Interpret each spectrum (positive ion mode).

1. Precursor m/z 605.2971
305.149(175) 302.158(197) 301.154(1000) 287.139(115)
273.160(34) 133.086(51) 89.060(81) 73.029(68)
Composition C33H41N4O7+; not identified further. Likely class: Tetrapyrroles and derivatives. (p = 0.97). It comes off at 253 s.
Peaks:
- 73.029 C3H5O2+
- 287.139 C16H19N2O3+
- 301.154 C17H21N2O3+
- 305.149 C16H21N2O4+

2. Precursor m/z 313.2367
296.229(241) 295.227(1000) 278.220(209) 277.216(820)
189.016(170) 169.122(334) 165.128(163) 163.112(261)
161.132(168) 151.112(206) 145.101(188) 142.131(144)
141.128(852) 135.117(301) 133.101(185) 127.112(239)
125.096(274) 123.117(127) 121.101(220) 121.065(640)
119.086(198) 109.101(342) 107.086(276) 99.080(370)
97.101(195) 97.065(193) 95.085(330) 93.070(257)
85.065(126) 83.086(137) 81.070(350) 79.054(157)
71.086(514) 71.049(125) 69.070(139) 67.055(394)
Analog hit: FA 18:2;O | [M+H]+ | delta +15.9949 | +O. Formula C18H32O4, [M+H]+. The link is tentative. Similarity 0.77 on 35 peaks. It comes off at 253 s.
Peaks:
- 67.055 C5H7+
- 69.070 C5H9+
- 71.049 C4H7O+
- 71.086 C5H11+
- 79.054 C6H7+
- 81.070 C6H9+
- 83.086 C6H11+
- 85.065 C5H9O+
- 93.070 C7H9+
- 95.085 C7H11+
- 97.065 C6H9O+
- 97.101 C7H13+
- 99.080 C6H11O+
- 107.086 C8H11+
- 109.101 C8H13+
- 119.086 C9H11+
- 121.065 C8H9O+
- 121.101 C9H13+
- 123.117 C9H15+
- 125.096 C8H13O+
- 127.112 C8H15O+
- 133.101 C10H13+
- 135.117 C10H15+
- 145.101 C11H13+
- 151.112 C10H15O+
- 161.132 C12H17+
- 163.112 C11H15O+
- 165.128 C11H17O+
- 169.122 C10H17O2+
- 277.216 C18H29O2+ loss of 2 H2O
- 295.227 C18H31O3+ loss of H2O

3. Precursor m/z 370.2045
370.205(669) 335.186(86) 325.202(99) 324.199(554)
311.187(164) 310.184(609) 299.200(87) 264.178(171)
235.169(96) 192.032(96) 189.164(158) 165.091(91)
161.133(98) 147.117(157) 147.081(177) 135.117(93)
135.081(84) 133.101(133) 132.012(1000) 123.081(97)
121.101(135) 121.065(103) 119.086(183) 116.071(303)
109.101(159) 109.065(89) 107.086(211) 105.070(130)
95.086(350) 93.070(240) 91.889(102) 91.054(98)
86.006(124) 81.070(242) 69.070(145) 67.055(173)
C19H32NO4S+; most likely C19H31NO4S as [M+H]+. No structure assigned. Likely class: Carboxylic acids and derivatives. (p = 0.85). It comes off at 254 s.
Peaks:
- 67.055 C5H7+
- 69.070 C5H9+
- 81.070 C6H9+
- 86.006 C3H4NS+
- 91.054 C7H7+
- 93.070 C7H9+
- 95.086 C7H11+
- 105.070 C8H9+
- 107.086 C8H11+
- 109.065 C7H9O+
- 109.101 C8H13+
- 116.071 C5H10NO2+
- 119.086 C9H11+
- 121.065 C8H9O+
- 121.101 C9H13+
- 123.081 C8H11O+
- 132.012 C4H6NO2S+
- 133.101 C10H13+
- 135.081 C9H11O+
- 135.117 C10H15+
- 147.081 C10H11O+
- 147.117 C11H15+
- 161.133 C12H17+
- 165.091 C10H13O2+
- 189.164 C14H21+
- 192.032 C6H10NO4S+
- 235.169 C15H23O2+
- 264.178 C16H26NS+
- 310.184 C17H28NO2S+ loss of C2H4O2
- 324.199 C18H30NO2S+ loss of CH2O2
- 370.205 precursor

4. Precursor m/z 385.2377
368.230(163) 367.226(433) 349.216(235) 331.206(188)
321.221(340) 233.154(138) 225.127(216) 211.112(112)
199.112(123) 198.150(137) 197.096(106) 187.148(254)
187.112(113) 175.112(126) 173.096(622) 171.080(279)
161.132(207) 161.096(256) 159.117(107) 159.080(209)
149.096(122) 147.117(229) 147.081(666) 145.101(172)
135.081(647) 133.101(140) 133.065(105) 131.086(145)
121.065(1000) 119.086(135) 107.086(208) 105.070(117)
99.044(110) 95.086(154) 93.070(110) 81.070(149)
Level 3: related to the [M+H-H2O]+ ion of prednisolone, CC12C=CC(=O)C=C1CCC1C2C(O)CC2(C)C1CCC2(O)C(=O)CO, with +C3H6 (+42.0470 Da). Ion formula C24H33O4+. Treat the relationship as a lead only. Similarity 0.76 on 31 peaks. It comes off at 255 s.
Peaks:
- 81.070 C6H9+
- 93.070 C7H9+
- 95.086 C7H11+
- 105.070 C8H9+
- 107.086 C8H11+
- 119.086 C9H11+
- 121.065 C8H9O+
- 131.086 C10H11+
- 133.101 C10H13+
- 135.081 C9H11O+
- 145.101 C11H13+
- 147.081 C10H11O+
- 147.117 C11H15+
- 159.080 C11H11O+
- 161.096 C11H13O+
- 161.132 C12H17+
- 171.080 C12H11O+
- 173.096 C12H13O+
- 187.112 C13H15O+
- 187.148 C14H19+
- 197.096 C14H13O+
- 199.112 C14H15O+
- 211.112 C15H15O+
- 225.127 C16H17O+
- 321.221 C23H29O+ loss of CH2O2 + H2O
- 331.206 C24H27O+ loss of 3 H2O
- 349.216 C24H29O2+ loss of 2 H2O
- 367.226 C24H31O3+ loss of H2O

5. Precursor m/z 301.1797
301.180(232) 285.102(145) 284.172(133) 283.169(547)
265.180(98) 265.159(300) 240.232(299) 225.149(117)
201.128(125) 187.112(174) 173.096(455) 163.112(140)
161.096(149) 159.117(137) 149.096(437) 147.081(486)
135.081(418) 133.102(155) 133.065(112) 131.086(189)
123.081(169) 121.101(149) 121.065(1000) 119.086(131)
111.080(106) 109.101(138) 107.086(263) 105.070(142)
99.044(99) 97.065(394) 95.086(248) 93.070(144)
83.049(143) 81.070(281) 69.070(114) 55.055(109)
Composition C19H25O3+; not identified further. (p = 1.00). It comes off at 255 s.
Peaks:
- 55.055 C4H7+
- 69.070 C5H9+
- 81.070 C6H9+
- 83.049 C5H7O+
- 93.070 C7H9+
- 95.086 C7H11+
- 97.065 C6H9O+
- 99.044 C5H7O2+
- 105.070 C8H9+
- 107.086 C8H11+
- 109.101 C8H13+
- 111.080 C7H11O+
- 119.086 C9H11+
- 121.065 C8H9O+
- 121.101 C9H13+
- 123.081 C8H11O+
- 131.086 C10H11+
- 133.065 C9H9O+
- 133.102 C10H13+
- 135.081 C9H11O+
- 147.081 C10H11O+
- 149.096 C10H13O+
- 159.117 C12H15+
- 161.096 C11H13O+
- 163.112 C11H15O+
- 173.096 C12H13O+
- 187.112 C13H15O+
- 201.128 C14H17O+
- 225.149 C13H21O3+ loss of C6H4
- 265.159 C19H21O+ loss of 2 H2O
- 283.169 C19H23O2+ loss of H2O
- 301.180 precursor

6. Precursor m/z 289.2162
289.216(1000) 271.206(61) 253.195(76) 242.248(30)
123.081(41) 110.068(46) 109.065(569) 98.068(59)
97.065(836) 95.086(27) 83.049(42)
Testosterone, C19H28O2, [M+H]+, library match (level 2). SMILES CC12CCC(=O)C=C1CCC1C2CCC2(C)C(O)CCC12. Compound class: Steroids and steroid derivatives. It comes off at 257 s.
Peaks:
- 83.049 C5H7O+
- 95.086 C7H11+
- 97.065 C6H9O+
- 109.065 C7H9O+
- 123.081 C8H11O+
- 253.195 C19H25+ loss of 2 H2O
- 271.206 C19H27O+ loss of H2O
- 289.216 precursor

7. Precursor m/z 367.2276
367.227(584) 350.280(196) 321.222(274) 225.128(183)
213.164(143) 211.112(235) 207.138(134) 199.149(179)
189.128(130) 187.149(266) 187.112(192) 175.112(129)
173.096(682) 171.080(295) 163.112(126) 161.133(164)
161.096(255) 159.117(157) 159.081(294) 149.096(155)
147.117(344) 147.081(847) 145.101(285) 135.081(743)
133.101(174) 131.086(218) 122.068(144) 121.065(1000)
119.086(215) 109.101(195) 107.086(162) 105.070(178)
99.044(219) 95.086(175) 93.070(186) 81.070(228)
Composition C24H31O3+; not identified further. Likely class: Steroids and steroid derivatives. (p = 1.00). It comes off at 257 s.
Peaks:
- 81.070 C6H9+
- 93.070 C7H9+
- 95.086 C7H11+
- 99.044 C5H7O2+
- 105.070 C8H9+
- 107.086 C8H11+
- 109.101 C8H13+
- 119.086 C9H11+
- 121.065 C8H9O+
- 131.086 C10H11+
- 133.101 C10H13+
- 135.081 C9H11O+
- 145.101 C11H13+
- 147.081 C10H11O+
- 147.117 C11H15+
- 149.096 C10H13O+
- 159.081 C11H11O+
- 159.117 C12H15+
- 161.096 C11H13O+
- 161.133 C12H17+
- 163.112 C11H15O+
- 171.080 C12H11O+
- 173.096 C12H13O+
- 175.112 C12H15O+
- 187.112 C13H15O+
- 187.149 C14H19+
- 189.128 C13H17O+
- 199.149 C15H19+
- 207.138 C13H19O2+
- 211.112 C15H15O+
- 213.164 C16H21+
- 225.128 C16H17O+
- 321.222 C23H29O+ loss of CH2O2
- 367.227 precursor

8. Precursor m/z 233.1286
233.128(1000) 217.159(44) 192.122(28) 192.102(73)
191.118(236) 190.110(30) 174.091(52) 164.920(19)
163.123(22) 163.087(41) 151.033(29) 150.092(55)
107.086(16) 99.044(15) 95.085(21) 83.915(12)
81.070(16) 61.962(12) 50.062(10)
Composition C13H17N2O2+; not identified further. (p = 1.00). It comes off at 261 s.
Peaks:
- 81.070 C6H9+
- 95.085 C7H11+
- 99.044 C5H7O2+
- 107.086 C8H11+
- 150.092 C9H12NO+ loss of C4H5NO
- 163.087 C9H11N2O+ loss of C4H6O
- 163.123 C10H15N2+ loss of C3H2O2
- 174.091 C11H12NO+ loss of C2H5NO
- 190.110 C11H14N2O+•
- 191.118 C11H15N2O+ loss of C2H2O
- 192.102 C11H14NO2+ loss of C2H3N
- 233.128 precursor

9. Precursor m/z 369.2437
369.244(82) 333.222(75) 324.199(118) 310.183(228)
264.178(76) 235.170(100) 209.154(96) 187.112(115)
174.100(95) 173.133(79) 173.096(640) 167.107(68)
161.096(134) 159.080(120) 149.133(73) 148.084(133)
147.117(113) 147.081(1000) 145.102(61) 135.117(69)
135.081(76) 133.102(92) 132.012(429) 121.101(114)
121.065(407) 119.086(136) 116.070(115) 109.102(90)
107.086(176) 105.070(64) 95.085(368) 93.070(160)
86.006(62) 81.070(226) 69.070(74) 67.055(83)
Composition C24H33O3+; not identified further. Likely class: Steroids and steroid derivatives. (p = 1.00). It comes off at 262 s.
Peaks:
- 67.055 C5H7+
- 69.070 C5H9+
- 81.070 C6H9+
- 93.070 C7H9+
- 95.085 C7H11+
- 105.070 C8H9+
- 107.086 C8H11+
- 109.102 C8H13+
- 119.086 C9H11+
- 121.065 C8H9O+
- 121.101 C9H13+
- 133.102 C10H13+
- 135.081 C9H11O+
- 135.117 C10H15+
- 145.102 C11H13+
- 147.081 C10H11O+
- 147.117 C11H15+
- 149.133 C11H17+
- 159.080 C11H11O+
- 161.096 C11H13O+
- 167.107 C10H15O2+
- 173.096 C12H13O+
- 173.133 C13H17+
- 187.112 C13H15O+
- 209.154 C13H21O2+
- 235.170 C15H23O2+
- 333.222 C24H29O+ loss of 2 H2O
- 369.244 precursor
Possible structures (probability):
- 3-Oxochola-1,4,6-trien-24-oic acid, CC(CCC(=O)O)C1CCC2C3C=CC4=CC(=O)C=CC4(C)C3CCC12C as [M+H]+ 0.17
- 7alpha-Hydroxy-3-oxochola-1,4-dien-24-oic Acid, CC(CCC(=O)O)C1CCC2C3C(O)CC4=CC(=O)C=CC4(C)C3CCC12C as [M+H-H2O]+ 0.12
- other 0.71

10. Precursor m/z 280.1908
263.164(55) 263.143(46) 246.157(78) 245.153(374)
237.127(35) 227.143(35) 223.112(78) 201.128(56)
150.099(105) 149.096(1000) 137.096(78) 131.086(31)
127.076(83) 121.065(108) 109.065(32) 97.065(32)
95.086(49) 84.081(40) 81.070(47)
C16H26NO3+; most likely C16H22O3 as [M+NH4]+. No structure assigned. (p = 0.97). It comes off at 263 s.
Peaks:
- 81.070 C6H9+
- 95.086 C7H11+
- 121.065 C8H9O+
- 127.076 C7H11O2+
- 137.096 C9H13O+
- 149.096 C10H13O+
- 201.128 C14H17O+ loss of C2H9NO2
- 245.153 C16H21O2+ loss of H2O + NH3
- 263.164 C16H23O3+ loss of NH3
Possible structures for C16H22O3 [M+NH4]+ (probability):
- CC(=CCc1c(O)cc(C)c(C)c1C)CCC(=O)O 0.09
- Cc1cc(C)c2c(c1C)OC(C)(CCC(=O)O)CC2 (in silico) 0.07
- other 0.84

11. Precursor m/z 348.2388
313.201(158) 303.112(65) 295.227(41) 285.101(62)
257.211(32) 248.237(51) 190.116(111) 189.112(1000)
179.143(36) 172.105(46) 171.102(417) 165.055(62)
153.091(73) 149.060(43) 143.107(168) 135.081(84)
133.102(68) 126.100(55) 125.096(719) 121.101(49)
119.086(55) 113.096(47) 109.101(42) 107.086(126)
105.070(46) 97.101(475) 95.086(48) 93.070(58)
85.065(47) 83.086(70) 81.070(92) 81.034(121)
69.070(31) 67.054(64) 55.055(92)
C17H34NO6+; most likely C17H30O6 as [M+NH4]+. No structure assigned. Likely class: Fatty Acyls. (p = 0.94). It comes off at 264 s.
Peaks:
- 55.055 C4H7+
- 67.054 C5H7+
- 81.034 C5H5O+
- 81.070 C6H9+
- 83.086 C6H11+
- 85.065 C5H9O+
- 93.070 C7H9+
- 95.086 C7H11+
- 97.101 C7H13+
- 105.070 C8H9+
- 107.086 C8H11+
- 109.101 C8H13+
- 113.096 C7H13O+
- 119.086 C9H11+
- 121.101 C9H13+
- 125.096 C8H13O+
- 133.102 C10H13+
- 135.081 C9H11O+
- 143.107 C8H15O2+
- 149.060 C9H9O2+
- 153.091 C9H13O2+
- 165.055 C9H9O3+
- 171.102 C9H15O3+
- 189.112 C9H17O4+
- 313.201 C17H29O5+ loss of H2O + NH3

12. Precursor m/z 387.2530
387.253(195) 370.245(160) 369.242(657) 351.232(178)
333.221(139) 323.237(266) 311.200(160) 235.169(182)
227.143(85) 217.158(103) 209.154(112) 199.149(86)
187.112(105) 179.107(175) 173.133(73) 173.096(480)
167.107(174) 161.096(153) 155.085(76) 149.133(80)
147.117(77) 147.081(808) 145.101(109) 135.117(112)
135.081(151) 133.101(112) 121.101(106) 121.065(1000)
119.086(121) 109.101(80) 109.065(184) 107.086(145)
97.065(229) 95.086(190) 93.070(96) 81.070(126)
Composition C24H35O4+; not identified further. Likely class: Steroids and steroid derivatives. (p = 1.00). It comes off at 266 s.
Peaks:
- 81.070 C6H9+
- 93.070 C7H9+
- 95.086 C7H11+
- 97.065 C6H9O+
- 107.086 C8H11+
- 109.065 C7H9O+
- 109.101 C8H13+
- 119.086 C9H11+
- 121.065 C8H9O+
- 121.101 C9H13+
- 133.101 C10H13+
- 135.081 C9H11O+
- 135.117 C10H15+
- 145.101 C11H13+
- 147.081 C10H11O+
- 147.117 C11H15+
- 149.133 C11H17+
- 155.085 C12H11+
- 161.096 C11H13O+
- 167.107 C10H15O2+
- 173.096 C12H13O+
- 173.133 C13H17+
- 179.107 C11H15O2+
- 187.112 C13H15O+
- 199.149 C15H19+
- 209.154 C13H21O2+
- 217.158 C15H21O+
- 227.143 C16H19O+
- 235.169 C15H23O2+
- 311.200 C21H27O2+ loss of C3H8O2
- 323.237 C23H31O+ loss of CH2O2 + H2O
- 333.221 C24H29O+ loss of 3 H2O
- 351.232 C24H31O2+ loss of 2 H2O
- 369.242 C24H33O3+ loss of H2O
- 387.253 precursor

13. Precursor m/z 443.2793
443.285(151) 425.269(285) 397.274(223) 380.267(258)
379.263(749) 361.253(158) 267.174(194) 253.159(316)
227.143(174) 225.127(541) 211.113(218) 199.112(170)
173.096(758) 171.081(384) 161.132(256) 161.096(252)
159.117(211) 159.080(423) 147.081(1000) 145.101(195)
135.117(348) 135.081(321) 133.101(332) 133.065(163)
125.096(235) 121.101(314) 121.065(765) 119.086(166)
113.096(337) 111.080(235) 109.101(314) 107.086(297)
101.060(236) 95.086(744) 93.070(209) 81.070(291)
Composition C27H39O5+; not identified further. Likely class: Steroids and steroid derivatives. (p = 1.00). It comes off at 268 s.
Peaks:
- 81.070 C6H9+
- 93.070 C7H9+
- 95.086 C7H11+
- 101.060 C5H9O2+
- 107.086 C8H11+
- 109.101 C8H13+
- 111.080 C7H11O+
- 113.096 C7H13O+
- 119.086 C9H11+
- 121.065 C8H9O+
- 121.101 C9H13+
- 125.096 C8H13O+
- 133.065 C9H9O+
- 133.101 C10H13+
- 135.081 C9H11O+
- 135.117 C10H15+
- 145.101 C11H13+
- 147.081 C10H11O+
- 159.080 C11H11O+
- 159.117 C12H15+
- 161.096 C11H13O+
- 161.132 C12H17+
- 171.081 C12H11O+
- 173.096 C12H13O+
- 199.112 C14H15O+
- 211.113 C15H15O+
- 225.127 C16H17O+
- 227.143 C16H19O+
- 253.159 C18H21O+
- 267.174 C19H23O+
- 361.253 C26H33O+ loss of CH6O4
- 379.263 C26H35O2+ loss of CH2O2 + H2O
- 397.274 C26H37O3+ loss of CH2O2
- 425.269 C27H37O4+ loss of H2O

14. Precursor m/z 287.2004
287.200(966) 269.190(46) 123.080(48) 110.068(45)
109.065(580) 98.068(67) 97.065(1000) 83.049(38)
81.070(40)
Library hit: 4-Androstene-3,17-dione; C19H26O2; [M+H]+; CC12CCC3C(CCC4=CC(=O)CCC43C)C1CCC2=O. Ambiguous: Androst-5-ene-3,17-dione (CC12CCC3C(CC=C4CC(=O)CCC43C)C1CCC2=O) fits too. Class: Steroids and steroid derivatives. It comes off at 270 s.
Peaks:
- 81.070 C6H9+
- 83.049 C5H7O+
- 97.065 C6H9O+
- 109.065 C7H9O+
- 123.080 C8H11O+
- 269.190 C19H25O+ loss of H2O
- 287.200 precursor

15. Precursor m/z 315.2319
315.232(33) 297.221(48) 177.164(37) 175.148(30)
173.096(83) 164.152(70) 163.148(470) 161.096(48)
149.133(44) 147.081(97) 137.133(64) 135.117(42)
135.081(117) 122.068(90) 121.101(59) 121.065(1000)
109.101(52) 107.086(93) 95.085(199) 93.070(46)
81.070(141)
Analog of Methandrostenolone (CC12C=CC(=O)C=C1CCC1C2CCC2(C)C1CCC2(C)O); mass difference +14.0157, +CH2. Likely C21H30O2, observed as [M+H]+. Probably one more CH2 (methylated form or homolog); the site is not known. It comes off at 270 s.
Peaks:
- 81.070 C6H9+
- 93.070 C7H9+
- 95.085 C7H11+
- 107.086 C8H11+
- 109.101 C8H13+
- 121.065 C8H9O+
- 121.101 C9H13+
- 135.081 C9H11O+
- 135.117 C10H15+
- 137.133 C10H17+
- 147.081 C10H11O+
- 149.133 C11H17+
- 161.096 C11H13O+
- 163.148 C12H19+
- 173.096 C12H13O+
- 175.148 C13H19+
- 177.164 C13H21+
- 297.221 C21H29O+ loss of H2O
- 315.232 precursor

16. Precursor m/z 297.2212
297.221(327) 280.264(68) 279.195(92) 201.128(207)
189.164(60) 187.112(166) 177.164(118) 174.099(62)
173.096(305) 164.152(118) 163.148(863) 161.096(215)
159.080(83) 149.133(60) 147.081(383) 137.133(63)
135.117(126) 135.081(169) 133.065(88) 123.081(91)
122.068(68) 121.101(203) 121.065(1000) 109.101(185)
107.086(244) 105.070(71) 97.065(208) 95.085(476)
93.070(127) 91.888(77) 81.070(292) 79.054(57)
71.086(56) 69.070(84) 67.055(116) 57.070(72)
Composition C21H29O+; not identified further. Likely class: Steroids and steroid derivatives. (p = 1.00). It comes off at 270 s.
Peaks:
- 57.070 C4H9+
- 67.055 C5H7+
- 69.070 C5H9+
- 71.086 C5H11+
- 79.054 C6H7+
- 81.070 C6H9+
- 93.070 C7H9+
- 95.085 C7H11+
- 97.065 C6H9O+
- 105.070 C8H9+
- 107.086 C8H11+
- 109.101 C8H13+
- 121.065 C8H9O+
- 121.101 C9H13+
- 123.081 C8H11O+
- 133.065 C9H9O+
- 135.081 C9H11O+
- 135.117 C10H15+
- 137.133 C10H17+
- 147.081 C10H11O+
- 149.133 C11H17+
- 159.080 C11H11O+
- 161.096 C11H13O+
- 163.148 C12H19+
- 173.096 C12H13O+
- 177.164 C13H21+
- 187.112 C13H15O+
- 189.164 C14H21+
- 201.128 C14H17O+ loss of C7H12
- 297.221 precursor
Possible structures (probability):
- CCC1(O)CCC2C3CCC4=CC(=O)C=CC4(C)C3CCC21C as [M+H-H2O]+ 0.11
- CC=C1CCC2C3CCC4=CC(=O)C=CC4(C)C3CCC12C as [M+H]+ 0.07
- 17beta-Hydroxy-7alpha,17-dimethylandrosta-1,4-dien-3-one, CC1CC2=CC(=O)C=CC2(C)C2CCC3(C)C(CCC3(C)O)C12 as [M+H-H2O]+ 0.05
- other 0.77

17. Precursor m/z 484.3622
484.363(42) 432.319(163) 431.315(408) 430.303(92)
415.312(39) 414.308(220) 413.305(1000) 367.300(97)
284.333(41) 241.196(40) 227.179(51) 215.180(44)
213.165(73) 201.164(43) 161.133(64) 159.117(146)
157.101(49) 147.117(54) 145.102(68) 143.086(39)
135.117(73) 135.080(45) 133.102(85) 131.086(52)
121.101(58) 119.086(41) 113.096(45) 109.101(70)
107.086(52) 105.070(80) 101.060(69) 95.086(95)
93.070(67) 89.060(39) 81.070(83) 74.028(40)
Level 3: related to the [M+NH4]+ ion of trihydroxycholestanoic acid, CC(CCCC(C)C1CCC2C3C(O)CC4CC(O)CCC4(C)C3CC(O)C12C)C(=O)O, with +O (+15.9949 Da). Ion C27H50NO6+, neutral C27H46O6. The formula is firmer than the structure. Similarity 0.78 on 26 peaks. It comes off at 270 s.
Peaks:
- 81.070 C6H9+
- 93.070 C7H9+
- 95.086 C7H11+
- 105.070 C8H9+
- 107.086 C8H11+
- 109.101 C8H13+
- 113.096 C7H13O+
- 119.086 C9H11+
- 121.101 C9H13+
- 131.086 C10H11+
- 133.102 C10H13+
- 135.080 C9H11O+
- 135.117 C10H15+
- 145.102 C11H13+
- 147.117 C11H15+
- 157.101 C12H13+
- 159.117 C12H15+
- 161.133 C12H17+
- 201.164 C15H21+
- 213.165 C16H21+
- 215.180 C16H23+
- 227.179 C17H23+
- 241.196 C18H25+
- 413.305 C27H41O3+ loss of H9NO3
- 431.315 C27H43O4+ loss of 2 H2O + NH3
- 484.363 precursor

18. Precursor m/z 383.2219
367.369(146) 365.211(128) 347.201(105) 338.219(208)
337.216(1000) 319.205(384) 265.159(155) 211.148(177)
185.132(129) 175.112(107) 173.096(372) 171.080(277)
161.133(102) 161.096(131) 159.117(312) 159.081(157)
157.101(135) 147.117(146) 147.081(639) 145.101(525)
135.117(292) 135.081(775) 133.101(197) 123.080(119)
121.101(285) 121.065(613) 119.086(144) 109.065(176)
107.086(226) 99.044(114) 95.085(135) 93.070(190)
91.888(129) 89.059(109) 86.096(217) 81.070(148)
Precursor ion composition C24H31O4+; no structure assigned. It comes off at 271 s.
Peaks:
- 81.070 C6H9+
- 93.070 C7H9+
- 95.085 C7H11+
- 99.044 C5H7O2+
- 107.086 C8H11+
- 109.065 C7H9O+
- 119.086 C9H11+
- 121.065 C8H9O+
- 121.101 C9H13+
- 123.080 C8H11O+
- 133.101 C10H13+
- 135.081 C9H11O+
- 135.117 C10H15+
- 145.101 C11H13+
- 147.081 C10H11O+
- 147.117 C11H15+
- 157.101 C12H13+
- 159.081 C11H11O+
- 159.117 C12H15+
- 161.096 C11H13O+
- 161.133 C12H17+
- 171.080 C12H11O+
- 173.096 C12H13O+
- 175.112 C12H15O+
- 185.132 C14H17+
- 211.148 C16H19+
- 265.159 C19H21O+
- 319.205 C23H27O+ loss of CH2O2 + H2O
- 337.216 C23H29O2+ loss of CH2O2
- 347.201 C24H27O2+ loss of 2 H2O
- 365.211 C24H29O3+ loss of H2O

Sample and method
Organism: Homo sapiens
Acquired on: Q Exactive
Preparation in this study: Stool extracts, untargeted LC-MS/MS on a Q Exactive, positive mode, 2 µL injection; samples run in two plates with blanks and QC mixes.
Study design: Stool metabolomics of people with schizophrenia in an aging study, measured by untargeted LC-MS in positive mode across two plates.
Method: positive mode, Q Exactive
Clinical group: schizophrenia
Material: stool
Project: Schizophrenia and aging study
